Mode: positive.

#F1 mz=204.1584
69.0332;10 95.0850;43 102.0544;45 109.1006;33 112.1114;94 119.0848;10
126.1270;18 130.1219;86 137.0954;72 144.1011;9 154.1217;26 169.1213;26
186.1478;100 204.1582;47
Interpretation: Composition C10H22NO3+; not identified further. Observed at 251 s.

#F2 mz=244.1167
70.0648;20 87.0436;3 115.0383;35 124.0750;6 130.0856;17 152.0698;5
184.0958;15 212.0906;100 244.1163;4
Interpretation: Ion C11H18NO5+, likely [M+H]+ of C11H17NO5; structure open. Observed at 239 s.
Candidates for C11H17NO5 [M+H]+, with the chance of each: 27% methyl 1-(4-methoxy-4-oxobutanoyl)pyrrolidine-2-carboxylate, COC(=O)CCC(=O)N1CCCC1C(=O)OC; 73% something else

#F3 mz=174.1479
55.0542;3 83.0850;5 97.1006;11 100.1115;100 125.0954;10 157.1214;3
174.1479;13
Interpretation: Ion C9H20NO2+, likely [M+H]+ of C9H19NO2; structure open. Observed at 249 s.

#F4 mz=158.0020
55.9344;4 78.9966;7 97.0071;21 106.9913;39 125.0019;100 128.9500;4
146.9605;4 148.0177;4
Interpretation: Unassigned. Observed at 244 s.

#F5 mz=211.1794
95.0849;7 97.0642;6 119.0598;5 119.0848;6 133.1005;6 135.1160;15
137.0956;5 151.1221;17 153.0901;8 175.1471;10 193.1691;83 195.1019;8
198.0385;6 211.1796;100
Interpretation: Ion C12H23N2O+, likely [M+H]+ of C12H22N2O; structure open. Observed at 246 s.

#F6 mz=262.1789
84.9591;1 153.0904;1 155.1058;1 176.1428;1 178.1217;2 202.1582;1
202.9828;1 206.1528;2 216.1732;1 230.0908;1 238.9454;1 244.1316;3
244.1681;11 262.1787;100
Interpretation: Composition C16H24NO2+; not identified further. Observed at 248 s.
Candidates for C16H23NO2 [M+H]+, with the chance of each: 5% CC1CC2CC(=O)C3CCCN4CC=CC23C4(O)C1; 5% CC1CC2CC(=O)C3=CCCN4CCCC32C4(O)C1; 4% CC1C=C2N3CCCC4C(=O)CC(C1)C24C(O)CC3; 86% something else

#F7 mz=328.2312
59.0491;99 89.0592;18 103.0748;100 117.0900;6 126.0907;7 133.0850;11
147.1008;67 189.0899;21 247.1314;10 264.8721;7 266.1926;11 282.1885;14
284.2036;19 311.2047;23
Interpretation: Ion C14H34NO7+, likely [M+NH4]+ of C14H30O7; structure open. Observed at 240 s.
Candidates for C14H30O7 [M+NH4]+, with the chance of each: 47% COCCOCCOCCOCCOCCOCCOC; 53% something else

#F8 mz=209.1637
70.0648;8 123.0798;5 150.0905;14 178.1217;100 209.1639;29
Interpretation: Ion C12H21N2O+, likely [M+H]+ of C12H20N2O; structure open. Observed at 240 s.

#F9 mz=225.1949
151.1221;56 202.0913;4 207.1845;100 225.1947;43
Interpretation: Ion C13H25N2O+, likely [M+H]+ of C13H24N2O; structure open. Observed at 245 s.

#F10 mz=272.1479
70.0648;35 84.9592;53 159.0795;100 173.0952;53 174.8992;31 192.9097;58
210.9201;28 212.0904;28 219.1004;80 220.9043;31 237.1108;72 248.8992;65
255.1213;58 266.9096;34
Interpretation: Composition C13H22NO5+; not identified further. Observed at 249 s.

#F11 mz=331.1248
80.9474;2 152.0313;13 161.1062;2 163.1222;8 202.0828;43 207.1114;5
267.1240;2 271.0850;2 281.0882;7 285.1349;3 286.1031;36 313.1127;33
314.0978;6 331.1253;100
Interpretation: Ion C15H20N2NaO5+, likely [M+Na]+ of C15H20N2O5; structure open. Observed at 238 s.
Candidates for C15H20N2O5 [M+Na]+, with the chance of each: 10% COC(=O)C(Cc1ccccc1)NC(=O)CCC(N)C(=O)O (in silico); 8% NC(CCC(=O)NC(CCc1ccccc1)C(=O)O)C(=O)O; 82% something else

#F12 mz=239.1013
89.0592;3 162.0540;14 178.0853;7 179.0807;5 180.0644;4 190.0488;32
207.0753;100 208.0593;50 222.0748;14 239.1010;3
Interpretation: Composition C11H15N2O4+; not identified further. Observed at 237 s.

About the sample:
Listed for the study as a whole: environmental samples, Synechococcus
Mass spectrometer: Q Exactive Plus
Preparation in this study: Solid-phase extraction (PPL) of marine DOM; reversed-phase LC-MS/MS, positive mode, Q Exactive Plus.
Material: algal extract
Method: positive mode MS2, Q Exactive Plus
Project: DOM Inter-Laboratory-LCMS-2021-Lab030
Repository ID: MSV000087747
